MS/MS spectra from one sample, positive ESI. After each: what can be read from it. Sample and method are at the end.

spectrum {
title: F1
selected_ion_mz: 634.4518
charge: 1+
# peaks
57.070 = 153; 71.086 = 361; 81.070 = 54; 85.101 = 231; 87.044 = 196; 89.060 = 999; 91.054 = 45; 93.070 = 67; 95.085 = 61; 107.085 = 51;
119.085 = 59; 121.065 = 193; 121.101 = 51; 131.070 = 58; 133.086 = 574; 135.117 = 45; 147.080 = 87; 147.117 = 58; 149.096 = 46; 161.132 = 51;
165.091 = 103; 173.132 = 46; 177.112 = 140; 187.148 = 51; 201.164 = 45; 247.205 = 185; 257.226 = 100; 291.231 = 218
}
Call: Nonoxynol-9, C33H60O10, [M+NH4]+, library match (level 2). SMILES C(CCCCCC)CCc1ccc(OCCOCCOCCOCCOCCOCCOCCOCCOCCO)cc1. Compound class: Benzenoids > Phenol ethers. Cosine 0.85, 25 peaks. tR 6.7 min.
Annotated peaks: 57.070 C4H9+ from *CCCC; 71.086 C5H11+ from *CCCCC; 85.101 C6H13+ from *CCCCCC; 87.044 C4H7O2+; 89.060 C4H9O2+ from *CCOCCO; 91.054 C7H7+ benzyl/tropylium; 93.070 C7H9+; 119.085 C9H11+; 121.065 C8H9O+; 131.070 C6H11O3+; 147.080 C10H11O+; 149.096 C10H13O+; 165.091 C10H13O2+; 177.112 C8H17O4+ from *CCOCCOCCOCCO; 247.205 C17H27O+ from *CCOc1ccc(CCCCCCCCC)cc1; 291.231 C19H31O2+ from *CCOCCOc1ccc(CCCCCCCCC)cc1

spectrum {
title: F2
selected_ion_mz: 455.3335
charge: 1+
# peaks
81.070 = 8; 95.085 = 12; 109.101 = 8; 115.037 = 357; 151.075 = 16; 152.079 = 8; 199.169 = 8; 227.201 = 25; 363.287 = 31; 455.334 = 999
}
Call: Ion C24H48NaO6+, likely [M+Na]+ of C24H48O6; structure open. (p = 0.98). tR 6.9 min.
Annotated peaks: 115.037 C3H8NaO3+; 151.075 C9H11O2+; 227.201 C14H27O2+; 363.287 C21H40NaO3+ loss of C3H8O3; 455.334 C24H48NaO6+ (precursor)

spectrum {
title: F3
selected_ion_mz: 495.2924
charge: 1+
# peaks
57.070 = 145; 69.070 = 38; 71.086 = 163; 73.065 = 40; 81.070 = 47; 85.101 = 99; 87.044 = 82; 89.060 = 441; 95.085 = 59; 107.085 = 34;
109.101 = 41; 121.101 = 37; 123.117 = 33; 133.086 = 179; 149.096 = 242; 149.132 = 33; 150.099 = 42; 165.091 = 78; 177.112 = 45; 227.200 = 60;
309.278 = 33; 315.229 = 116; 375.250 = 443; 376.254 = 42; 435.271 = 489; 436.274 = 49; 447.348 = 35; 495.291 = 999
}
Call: Ion C25H44NaO8+, likely [M+Na]+ of C25H44O8; structure open. (p = 0.96). tR 6.9 min.
Annotated peaks: 57.070 C4H9+; 69.070 C5H9+; 71.086 C5H11+; 73.065 C4H9O+; 81.070 C6H9+; 85.101 C6H13+; 87.044 C4H7O2+; 89.060 C4H9O2+; 95.085 C7H11+; 107.085 C8H11+; 109.101 C8H13+; 121.101 C9H13+; 123.117 C9H15+; 149.096 C10H13O+; 149.132 C11H17+; 165.091 C10H13O2+; 177.112 C8H17O4+; 227.200 C14H27O2+; 315.229 C19H32NaO2+; 375.250 C21H36NaO4+; 435.271 C23H40NaO6+ loss of C2H4O2; 495.291 C25H44NaO8+ (precursor)

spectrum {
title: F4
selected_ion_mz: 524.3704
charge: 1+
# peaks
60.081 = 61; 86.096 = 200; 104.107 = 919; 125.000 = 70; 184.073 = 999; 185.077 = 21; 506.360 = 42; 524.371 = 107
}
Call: lysophosphatidylcholine; LPC 18:0; C26H54NO7P; [M+H]+. tR 6.9 min.
Annotated peaks: 60.081 C3H10N+; 86.096 C5H12N+; 104.107 C5H14NO+; 125.000 C2H6O4P+; 184.073 C5H15NO4P+; 506.360 C26H53NO6P+ loss of H2O; 524.371 C26H55NO7P+ (precursor)

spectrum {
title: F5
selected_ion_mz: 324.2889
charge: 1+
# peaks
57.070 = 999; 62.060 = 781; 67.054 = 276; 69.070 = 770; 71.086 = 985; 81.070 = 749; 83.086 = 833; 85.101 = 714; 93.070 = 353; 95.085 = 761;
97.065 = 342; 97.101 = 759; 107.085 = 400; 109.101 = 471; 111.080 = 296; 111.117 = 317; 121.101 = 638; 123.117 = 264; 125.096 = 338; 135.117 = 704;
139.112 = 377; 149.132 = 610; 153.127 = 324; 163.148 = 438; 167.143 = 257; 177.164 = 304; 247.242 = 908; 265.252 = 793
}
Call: Lipid: NAE 18:2 (C20H37NO2, [M+H]+). Double-bond position and branching are not determined. tR 6.8 min.
Annotated peaks: 57.070 C4H9+; 62.060 C2H8NO+; 67.054 C5H7+; 69.070 C5H9+; 71.086 C5H11+; 81.070 C6H9+; 83.086 C6H11+; 85.101 C6H13+; 93.070 C7H9+; 95.085 C7H11+; 97.065 C6H9O+; 97.101 C7H13+; 107.085 C8H11+; 109.101 C8H13+; 111.080 C7H11O+; 111.117 C8H15+; 121.101 C9H13+; 123.117 C9H15+; 125.096 C8H13O+; 135.117 C10H15+; 139.112 C9H15O+; 149.132 C11H17+; 153.127 C10H17O+; 163.148 C12H19+; 167.143 C11H19O+; 177.164 C13H21+; 247.242 C18H31+ loss of C2H7NO2; 265.252 C18H33O+ loss of C2H5NO

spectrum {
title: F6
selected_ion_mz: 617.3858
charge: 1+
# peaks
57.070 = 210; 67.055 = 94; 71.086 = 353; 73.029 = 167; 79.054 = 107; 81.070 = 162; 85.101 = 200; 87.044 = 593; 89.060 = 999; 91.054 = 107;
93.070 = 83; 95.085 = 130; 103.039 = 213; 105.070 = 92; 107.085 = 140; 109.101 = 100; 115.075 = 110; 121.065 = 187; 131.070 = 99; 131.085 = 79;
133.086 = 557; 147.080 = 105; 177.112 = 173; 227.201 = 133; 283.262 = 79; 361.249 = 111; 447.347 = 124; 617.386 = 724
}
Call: Ion C30H58NaO11+, likely [M+Na]+ of C30H58O11; structure open. Likely class: Fatty Acyls. Another ion of the same compound would help confirm this. (p = 0.90). tR 7.0 min.
Annotated peaks: 57.070 C4H9+; 67.055 C5H7+; 71.086 C5H11+; 73.029 C3H5O2+; 79.054 C6H7+; 81.070 C6H9+; 85.101 C6H13+; 87.044 C4H7O2+; 89.060 C4H9O2+; 91.054 C7H7+; 93.070 C7H9+; 95.085 C7H11+; 103.039 C4H7O3+; 105.070 C8H9+; 107.085 C8H11+; 109.101 C8H13+; 115.075 C6H11O2+; 121.065 C8H9O+; 131.070 C6H11O3+; 131.085 C10H11+; 147.080 C10H11O+; 177.112 C8H17O4+; 227.201 C14H27O2+; 283.262 C18H35O2+; 447.347 C28H47O4+; 617.386 C30H58NaO11+ (precursor)

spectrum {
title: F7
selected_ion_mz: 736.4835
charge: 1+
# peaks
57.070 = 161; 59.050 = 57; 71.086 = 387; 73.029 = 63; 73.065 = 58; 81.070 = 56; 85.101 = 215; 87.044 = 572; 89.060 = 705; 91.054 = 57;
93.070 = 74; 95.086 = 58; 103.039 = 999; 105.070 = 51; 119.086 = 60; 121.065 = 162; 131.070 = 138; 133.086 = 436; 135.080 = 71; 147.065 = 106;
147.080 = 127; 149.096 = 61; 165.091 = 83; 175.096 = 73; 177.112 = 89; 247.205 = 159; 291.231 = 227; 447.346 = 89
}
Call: Ion C37H70NO13+, likely [M+NH4]+ of C37H66O13; structure open. Likely class: Phenol ethers. (p = 0.98). tR 6.7 min.
Chance of each structure for C37H66O13 [M+NH4]+: CCCCCCCCCc1ccc(OCCOCCOCCOCCOCCOCCOCCOCCOCCOCCOCC(=O)O)cc1 (45%); CCC(C)CCC(CC)c1ccc(OCCOCCOCCOCCOCCOCCOCCOCCOCCOCCOCC(=O)O)cc1 (7%); not listed (48%)
Annotated peaks: 57.070 C4H9+; 59.050 C3H7O+; 71.086 C5H11+; 73.029 C3H5O2+; 73.065 C4H9O+; 81.070 C6H9+; 85.101 C6H13+; 87.044 C4H7O2+; 89.060 C4H9O2+; 91.054 C7H7+; 93.070 C7H9+; 95.086 C7H11+; 103.039 C4H7O3+; 105.070 C8H9+; 119.086 C9H11+; 121.065 C8H9O+; 131.070 C6H11O3+; 135.080 C9H11O+; 147.065 C6H11O4+; 147.080 C10H11O+; 149.096 C10H13O+; 165.091 C10H13O2+; 175.096 C8H15O4+; 177.112 C8H17O4+; 247.205 C17H27O+; 291.231 C19H31O2+

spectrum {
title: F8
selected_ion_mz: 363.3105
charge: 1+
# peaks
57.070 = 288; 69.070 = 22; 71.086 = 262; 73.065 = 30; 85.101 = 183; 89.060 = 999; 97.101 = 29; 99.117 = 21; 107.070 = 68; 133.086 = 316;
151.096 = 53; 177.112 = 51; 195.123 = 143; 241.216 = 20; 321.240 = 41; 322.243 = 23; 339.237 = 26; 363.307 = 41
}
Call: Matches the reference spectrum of 3,6,9,12-Tetraoxatetracosan-1-ol. Formula C20H42O5, ion [M+H]+, structure CCCCCCCCCCCCOCCOCCOCCOCCO. Chain isomers are possible. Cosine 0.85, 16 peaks. tR 7.0 min.
Annotated peaks: 57.070 C4H9+; 69.070 C5H9+; 71.086 C5H11+; 73.065 C4H9O+; 85.101 C6H13+; 97.101 C7H13+; 99.117 C7H15+; 107.070 C4H11O3+; 151.096 C6H15O4+; 195.123 C8H19O5+; 363.307 C20H43O5+ (precursor)

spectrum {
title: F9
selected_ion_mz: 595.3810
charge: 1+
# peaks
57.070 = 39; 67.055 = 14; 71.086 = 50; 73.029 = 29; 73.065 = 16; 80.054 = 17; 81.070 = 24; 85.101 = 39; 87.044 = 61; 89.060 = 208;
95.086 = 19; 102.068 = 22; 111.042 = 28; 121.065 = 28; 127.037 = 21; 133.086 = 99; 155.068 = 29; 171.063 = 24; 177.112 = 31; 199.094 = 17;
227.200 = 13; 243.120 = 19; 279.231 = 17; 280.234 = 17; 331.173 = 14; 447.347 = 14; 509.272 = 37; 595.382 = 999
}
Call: Ion C31H56NaO9+, likely [M+Na]+ of C31H56O9; structure open. Likely class: Benzene and substituted derivatives. (p = 0.96). tR 6.7 min.
Chance of each structure for C31H56O9 [M+Na]+: CCCCCCC(C)(C)c1ccc(OCCOCCOCCOCCOCCOCCOCCOCCO)cc1 (20%); CCCCCCCCCc1ccc(OCCOCCOCCOCCOCCOCCOCCOCCO)cc1 (7%); not listed (73%)
Annotated peaks: 57.070 C4H9+; 67.055 C5H7+; 71.086 C5H11+; 73.029 C3H5O2+; 73.065 C4H9O+; 81.070 C6H9+; 85.101 C6H13+; 87.044 C4H7O2+; 95.086 C7H11+; 111.042 C4H8NaO2+; 121.065 C8H9O+; 127.037 C4H8NaO3+; 155.068 C6H12NaO3+; 171.063 C6H12NaO4+; 199.094 C8H16NaO4+; 227.200 C14H27O2+; 243.120 C10H20NaO5+; 279.231 C18H31O2+; 331.173 C14H28NaO7+; 509.272 C25H42NaO9+ loss of C6H14; 595.382 C31H56NaO9+ (precursor)

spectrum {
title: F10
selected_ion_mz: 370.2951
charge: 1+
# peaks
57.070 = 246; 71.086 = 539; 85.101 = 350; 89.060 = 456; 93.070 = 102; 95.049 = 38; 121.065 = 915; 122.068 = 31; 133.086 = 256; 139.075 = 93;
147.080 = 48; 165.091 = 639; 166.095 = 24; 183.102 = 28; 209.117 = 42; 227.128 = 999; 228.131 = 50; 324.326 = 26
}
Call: Ion C21H40NO4+, likely [M+NH4]+ of C21H36O4; structure open. Likely class: Phenol ethers. (p = 0.97). tR 6.8 min.
Chance of each structure for C21H36O4 [M+NH4]+: CCCCCCC(C)(C)c1ccc(OCCOCCOCCO)cc1 (29%); not listed (71%)
Annotated peaks: 57.070 C4H9+; 71.086 C5H11+; 85.101 C6H13+; 93.070 C7H9+; 121.065 C8H9O+; 139.075 C8H11O2+; 147.080 C10H11O+; 165.091 C10H13O2+; 227.128 C12H19O4+

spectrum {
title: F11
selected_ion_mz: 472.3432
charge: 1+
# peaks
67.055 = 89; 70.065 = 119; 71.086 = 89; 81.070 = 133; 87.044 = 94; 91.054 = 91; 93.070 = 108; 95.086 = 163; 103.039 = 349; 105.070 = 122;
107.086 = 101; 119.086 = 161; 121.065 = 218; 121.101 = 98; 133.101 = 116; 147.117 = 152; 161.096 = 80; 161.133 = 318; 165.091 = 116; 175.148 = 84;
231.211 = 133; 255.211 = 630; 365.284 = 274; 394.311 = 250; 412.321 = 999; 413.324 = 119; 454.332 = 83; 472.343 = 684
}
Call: Ion formula C29H46NO4+; adduct and structure open. (p = 1.00). tR 6.8 min.
Annotated peaks: 67.055 C5H7+; 70.065 C4H8N+; 71.086 C5H11+; 81.070 C6H9+; 87.044 C4H7O2+; 91.054 C7H7+; 93.070 C7H9+; 95.086 C7H11+; 103.039 C4H7O3+; 105.070 C8H9+; 107.086 C8H11+; 119.086 C9H11+; 121.065 C8H9O+; 121.101 C9H13+; 147.117 C11H15+; 161.096 C11H13O+; 161.133 C12H17+; 165.091 C10H13O2+; 175.148 C13H19+; 231.211 C17H27+; 255.211 C19H27+; 365.284 C26H37O+; 394.311 C27H40NO+ loss of C2H6O3; 412.321 C27H42NO2+ loss of C2H4O2; 454.332 C29H44NO3+ loss of H2O; 472.343 C29H46NO4+ (precursor)

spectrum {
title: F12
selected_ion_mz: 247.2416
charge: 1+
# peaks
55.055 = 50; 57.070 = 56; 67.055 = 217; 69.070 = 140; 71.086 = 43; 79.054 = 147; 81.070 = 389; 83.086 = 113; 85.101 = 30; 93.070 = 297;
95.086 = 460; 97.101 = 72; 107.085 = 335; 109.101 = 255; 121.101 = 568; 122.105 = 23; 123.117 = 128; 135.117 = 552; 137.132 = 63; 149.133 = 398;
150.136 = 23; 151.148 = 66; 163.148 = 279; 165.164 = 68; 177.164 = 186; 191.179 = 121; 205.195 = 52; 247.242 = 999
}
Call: Ion formula C18H31+; adduct and structure open. (p = 1.00). tR 6.8 min.
Annotated peaks: 55.055 C4H7+; 57.070 C4H9+; 67.055 C5H7+; 69.070 C5H9+; 71.086 C5H11+; 79.054 C6H7+; 81.070 C6H9+; 83.086 C6H11+; 85.101 C6H13+; 93.070 C7H9+; 95.086 C7H11+; 97.101 C7H13+; 107.085 C8H11+; 109.101 C8H13+; 121.101 C9H13+; 123.117 C9H15+; 135.117 C10H15+; 137.132 C10H17+; 149.133 C11H17+ loss of C7H14; 151.148 C11H19+ loss of C7H12; 163.148 C12H19+ loss of C6H12; 165.164 C12H21+ loss of C6H10; 177.164 C13H21+ loss of C5H10; 191.179 C14H23+ loss of C4H8; 205.195 C15H25+ loss of C3H6; 247.242 C18H31+ (precursor)

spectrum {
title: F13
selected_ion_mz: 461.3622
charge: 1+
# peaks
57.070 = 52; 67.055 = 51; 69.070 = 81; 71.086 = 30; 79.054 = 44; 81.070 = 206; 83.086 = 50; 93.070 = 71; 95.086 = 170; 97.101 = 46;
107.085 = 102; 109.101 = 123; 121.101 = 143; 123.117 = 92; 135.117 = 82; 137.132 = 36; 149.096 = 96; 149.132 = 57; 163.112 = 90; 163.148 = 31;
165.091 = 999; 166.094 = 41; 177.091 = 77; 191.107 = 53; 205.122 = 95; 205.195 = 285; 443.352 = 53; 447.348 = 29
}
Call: Ion formula C29H49O4+; adduct and structure open. Likely class: Prenol lipids. (p = 1.00). tR 7.0 min.
Annotated peaks: 57.070 C4H9+; 67.055 C5H7+; 69.070 C5H9+; 79.054 C6H7+; 81.070 C6H9+; 83.086 C6H11+; 93.070 C7H9+; 95.086 C7H11+; 97.101 C7H13+; 107.085 C8H11+; 109.101 C8H13+; 121.101 C9H13+; 123.117 C9H15+; 135.117 C10H15+; 149.096 C10H13O+; 149.132 C11H17+; 163.112 C11H15O+; 165.091 C10H13O2+; 177.091 C11H13O2+; 191.107 C12H15O2+; 205.122 C13H17O2+; 205.195 C15H25+; 443.352 C29H47O3+ loss of H2O

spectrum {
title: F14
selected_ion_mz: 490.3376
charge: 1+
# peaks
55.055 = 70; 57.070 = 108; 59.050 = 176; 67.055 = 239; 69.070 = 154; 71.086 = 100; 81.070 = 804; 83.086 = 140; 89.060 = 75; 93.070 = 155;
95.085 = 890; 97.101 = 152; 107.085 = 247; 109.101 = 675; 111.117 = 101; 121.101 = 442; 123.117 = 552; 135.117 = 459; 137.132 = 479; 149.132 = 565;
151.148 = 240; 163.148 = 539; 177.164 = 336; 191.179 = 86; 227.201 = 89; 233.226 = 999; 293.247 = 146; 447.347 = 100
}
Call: Ion C25H48NO8+, likely [M+NH4]+ of C25H44O8; structure open. Likely class: Carboxylic acids and derivatives. (p = 0.98). tR 6.9 min.
Annotated peaks: 55.055 C4H7+; 57.070 C4H9+; 59.050 C3H7O+; 67.055 C5H7+; 69.070 C5H9+; 71.086 C5H11+; 81.070 C6H9+; 83.086 C6H11+; 89.060 C4H9O2+; 93.070 C7H9+; 95.085 C7H11+; 97.101 C7H13+; 107.085 C8H11+; 109.101 C8H13+; 111.117 C8H15+; 121.101 C9H13+; 123.117 C9H15+; 135.117 C10H15+; 137.132 C10H17+; 149.132 C11H17+; 151.148 C11H19+; 163.148 C12H19+; 177.164 C13H21+; 191.179 C14H23+; 227.201 C14H27O2+; 233.226 C17H29+; 293.247 C19H33O2+

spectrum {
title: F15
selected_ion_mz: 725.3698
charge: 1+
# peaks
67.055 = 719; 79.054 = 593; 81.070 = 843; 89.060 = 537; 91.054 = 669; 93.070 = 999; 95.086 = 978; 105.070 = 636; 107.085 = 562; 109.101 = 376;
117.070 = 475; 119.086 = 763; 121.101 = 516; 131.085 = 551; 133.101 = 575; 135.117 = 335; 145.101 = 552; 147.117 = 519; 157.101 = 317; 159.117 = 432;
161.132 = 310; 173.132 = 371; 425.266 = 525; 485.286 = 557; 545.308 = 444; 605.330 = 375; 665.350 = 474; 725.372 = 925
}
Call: Level 4: C37H56O14 | [M+H]+. tR 6.8 min.
Annotated peaks: 67.055 C5H7+; 79.054 C6H7+; 81.070 C6H9+; 89.060 C4H9O2+; 91.054 C7H7+; 93.070 C7H9+; 95.086 C7H11+; 105.070 C8H9+; 107.085 C8H11+; 109.101 C8H13+; 117.070 C9H9+; 119.086 C9H11+; 121.101 C9H13+; 131.085 C10H11+; 135.117 C10H15+; 145.101 C11H13+; 147.117 C11H15+; 157.101 C12H13+; 159.117 C12H15+; 161.132 C12H17+; 173.132 C13H17+; 545.308 C31H45O8+; 605.330 C33H49O10+; 665.350 C35H53O12+ loss of C2H4O2; 725.372 C37H57O14+ (precursor)

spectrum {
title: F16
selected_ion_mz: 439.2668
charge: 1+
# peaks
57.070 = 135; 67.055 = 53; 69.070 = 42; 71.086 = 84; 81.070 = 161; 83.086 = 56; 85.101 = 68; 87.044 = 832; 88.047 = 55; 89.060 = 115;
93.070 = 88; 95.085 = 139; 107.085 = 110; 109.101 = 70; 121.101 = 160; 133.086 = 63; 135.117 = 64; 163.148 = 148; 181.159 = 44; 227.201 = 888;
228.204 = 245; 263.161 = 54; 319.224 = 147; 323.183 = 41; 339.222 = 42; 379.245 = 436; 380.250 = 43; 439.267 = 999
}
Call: Ion C22H40NaO7+, likely [M+Na]+ of C22H40O7; structure open. (p = 0.99). tR 6.9 min.
Annotated peaks: 57.070 C4H9+; 67.055 C5H7+; 69.070 C5H9+; 71.086 C5H11+; 81.070 C6H9+; 83.086 C6H11+; 85.101 C6H13+; 87.044 C4H7O2+; 89.060 C4H9O2+; 93.070 C7H9+; 95.085 C7H11+; 107.085 C8H11+; 109.101 C8H13+; 121.101 C9H13+; 135.117 C10H15+; 163.148 C12H19+; 181.159 C12H21O+; 227.201 C14H27O2+; 263.161 C14H24NaO3+; 319.224 C18H32NaO3+; 323.183 C16H28NaO5+; 379.245 C20H36NaO5+ loss of C2H4O2; 439.267 C22H40NaO7+ (precursor)

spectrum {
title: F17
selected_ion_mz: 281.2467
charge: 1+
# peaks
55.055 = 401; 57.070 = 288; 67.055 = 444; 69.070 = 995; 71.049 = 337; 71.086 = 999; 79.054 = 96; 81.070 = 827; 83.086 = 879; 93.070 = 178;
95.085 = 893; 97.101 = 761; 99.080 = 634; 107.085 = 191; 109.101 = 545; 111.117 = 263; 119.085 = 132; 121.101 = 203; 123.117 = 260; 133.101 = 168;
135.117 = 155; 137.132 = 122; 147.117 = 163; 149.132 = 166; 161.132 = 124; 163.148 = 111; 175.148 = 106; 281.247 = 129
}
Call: Ion formula C18H33O2+; adduct and structure open. Likely class: Fatty Acyls. (p = 1.00). tR 6.9 min.
Annotated peaks: 55.055 C4H7+; 57.070 C4H9+; 67.055 C5H7+; 69.070 C5H9+; 71.049 C4H7O+; 71.086 C5H11+; 79.054 C6H7+; 81.070 C6H9+; 83.086 C6H11+; 93.070 C7H9+; 95.085 C7H11+; 97.101 C7H13+; 99.080 C6H11O+; 107.085 C8H11+; 109.101 C8H13+; 111.117 C8H15+; 119.085 C9H11+; 121.101 C9H13+; 123.117 C9H15+; 135.117 C10H15+; 137.132 C10H17+; 147.117 C11H15+; 149.132 C11H17+; 163.148 C12H19+; 281.247 C18H33O2+ (precursor)

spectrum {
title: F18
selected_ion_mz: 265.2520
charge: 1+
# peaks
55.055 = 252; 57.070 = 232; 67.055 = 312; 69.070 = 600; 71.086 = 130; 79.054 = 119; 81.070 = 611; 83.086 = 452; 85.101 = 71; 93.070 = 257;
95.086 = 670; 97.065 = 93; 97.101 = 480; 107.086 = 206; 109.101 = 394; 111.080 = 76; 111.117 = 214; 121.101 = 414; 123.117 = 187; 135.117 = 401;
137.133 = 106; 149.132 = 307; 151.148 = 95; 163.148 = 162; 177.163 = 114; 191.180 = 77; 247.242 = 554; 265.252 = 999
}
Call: Ion formula C18H33O+; adduct and structure open. Likely class: Fatty Acyls. (p = 1.00). tR 6.8 min.
Annotated peaks: 55.055 C4H7+; 57.070 C4H9+; 67.055 C5H7+; 69.070 C5H9+; 71.086 C5H11+; 79.054 C6H7+; 81.070 C6H9+; 83.086 C6H11+; 85.101 C6H13+; 93.070 C7H9+; 95.086 C7H11+; 97.065 C6H9O+; 97.101 C7H13+; 107.086 C8H11+; 109.101 C8H13+; 111.080 C7H11O+; 111.117 C8H15+; 121.101 C9H13+; 123.117 C9H15+; 135.117 C10H15+; 137.133 C10H17+; 149.132 C11H17+; 151.148 C11H19+; 163.148 C12H19+; 177.163 C13H21+ loss of C5H12O; 191.180 C14H23+ loss of C4H10O; 247.242 C18H31+ loss of H2O; 265.252 C18H33O+ (precursor)

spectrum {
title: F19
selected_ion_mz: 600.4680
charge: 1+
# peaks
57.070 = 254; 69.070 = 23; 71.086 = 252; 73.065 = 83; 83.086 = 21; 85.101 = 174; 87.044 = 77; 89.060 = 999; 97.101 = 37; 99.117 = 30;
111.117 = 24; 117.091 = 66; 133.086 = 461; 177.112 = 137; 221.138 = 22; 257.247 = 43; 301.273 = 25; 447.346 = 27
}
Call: [M+NH4]+, C30H62O10, CCCCCCCCCCCCOCCOCCOCCOCCOCCOCCOCCOCCOCCO, Polidocanol [level 2] Branching and double-bond position are not determined by this spectrum. (Organooxygen compounds). tR 6.9 min.
Annotated peaks: 57.070 C4H9+; 69.070 C5H9+; 71.086 C5H11+; 73.065 C4H9O+; 83.086 C6H11+; 85.101 C6H13+; 87.044 C4H7O2+; 89.060 C4H9O2+; 97.101 C7H13+; 99.117 C7H15+; 111.117 C8H15+; 117.091 C6H13O2+; 177.112 C8H17O4+; 221.138 C10H21O5+; 257.247 C16H33O2+; 301.273 C18H37O3+

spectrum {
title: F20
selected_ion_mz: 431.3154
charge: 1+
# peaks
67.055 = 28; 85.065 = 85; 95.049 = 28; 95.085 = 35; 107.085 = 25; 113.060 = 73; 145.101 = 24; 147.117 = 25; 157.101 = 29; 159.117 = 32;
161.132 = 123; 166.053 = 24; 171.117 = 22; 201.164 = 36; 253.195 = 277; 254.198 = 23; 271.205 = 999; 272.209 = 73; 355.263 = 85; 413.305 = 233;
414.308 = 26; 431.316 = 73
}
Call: Ion formula C27H43O4+; adduct and structure open. Likely class: Steroids and steroid derivatives. (p = 1.00). tR 6.8 min.
Annotated peaks: 85.065 C5H9O+; 113.060 C6H9O2+; 161.132 C12H17+; 253.195 C19H25+; 271.205 C19H27O+; 355.263 C24H35O2+ loss of C3H8O2; 413.305 C27H41O3+ loss of H2O; 431.316 C27H43O4+ (precursor)

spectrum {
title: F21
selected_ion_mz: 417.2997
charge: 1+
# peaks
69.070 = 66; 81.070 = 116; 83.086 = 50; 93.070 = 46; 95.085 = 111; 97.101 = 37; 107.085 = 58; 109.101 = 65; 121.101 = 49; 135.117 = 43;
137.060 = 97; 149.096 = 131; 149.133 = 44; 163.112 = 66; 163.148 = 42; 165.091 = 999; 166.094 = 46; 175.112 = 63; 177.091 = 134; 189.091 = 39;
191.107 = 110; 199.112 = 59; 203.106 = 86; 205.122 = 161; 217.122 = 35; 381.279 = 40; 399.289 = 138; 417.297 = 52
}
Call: Ion formula C26H41O4+; adduct and structure open. Likely class: Prenol lipids. (p = 1.00). tR 6.9 min.
Annotated peaks: 69.070 C5H9+; 81.070 C6H9+; 83.086 C6H11+; 93.070 C7H9+; 95.085 C7H11+; 107.085 C8H11+; 109.101 C8H13+; 121.101 C9H13+; 135.117 C10H15+; 137.060 C8H9O2+; 149.096 C10H13O+; 149.133 C11H17+; 163.112 C11H15O+; 163.148 C12H19+; 165.091 C10H13O2+; 175.112 C12H15O+; 177.091 C11H13O2+; 191.107 C12H15O2+; 199.112 C14H15O+; 203.106 C13H15O2+; 205.122 C13H17O2+; 381.279 C26H37O2+ loss of 2 H2O; 399.289 C26H39O3+ loss of H2O; 417.297 C26H41O4+ (precursor)

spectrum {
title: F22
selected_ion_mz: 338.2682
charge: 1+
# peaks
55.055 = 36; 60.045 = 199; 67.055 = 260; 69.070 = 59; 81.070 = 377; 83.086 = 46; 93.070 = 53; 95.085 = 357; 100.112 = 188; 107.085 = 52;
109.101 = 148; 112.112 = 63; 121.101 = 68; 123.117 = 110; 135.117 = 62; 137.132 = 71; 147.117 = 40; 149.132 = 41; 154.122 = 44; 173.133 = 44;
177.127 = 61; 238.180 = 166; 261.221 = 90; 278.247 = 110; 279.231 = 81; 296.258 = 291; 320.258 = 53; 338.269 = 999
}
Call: Ion formula C20H36NO3+; adduct and structure open. (p = 1.00). tR 6.7 min.
Annotated peaks: 55.055 C4H7+; 60.045 C2H6NO+; 67.055 C5H7+; 69.070 C5H9+; 81.070 C6H9+; 83.086 C6H11+; 93.070 C7H9+; 95.085 C7H11+; 100.112 C6H14N+; 107.085 C8H11+; 109.101 C8H13+; 112.112 C7H14N+; 121.101 C9H13+; 123.117 C9H15+; 135.117 C10H15+; 137.132 C10H17+; 147.117 C11H15+; 149.132 C11H17+; 154.122 C9H16NO+; 173.133 C13H17+; 177.127 C12H17O+; 238.180 C14H24NO2+; 261.221 C18H29O+ loss of C2H7NO2; 278.247 C18H32NO+ loss of C2H4O2; 279.231 C18H31O2+ loss of C2H5NO; 296.258 C18H34NO2+ loss of C2H2O; 320.258 C20H34NO2+ loss of H2O; 338.269 C20H36NO3+ (precursor)

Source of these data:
Sample origin: Homo sapiens
Acquired on: Q Exactive
Study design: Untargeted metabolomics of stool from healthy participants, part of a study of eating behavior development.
Clinical group: healthy
Material: stool
Extract: ethanol-water (9:1)
Method: C18 RP-UHPLC, Q Exactive, positive mode
Data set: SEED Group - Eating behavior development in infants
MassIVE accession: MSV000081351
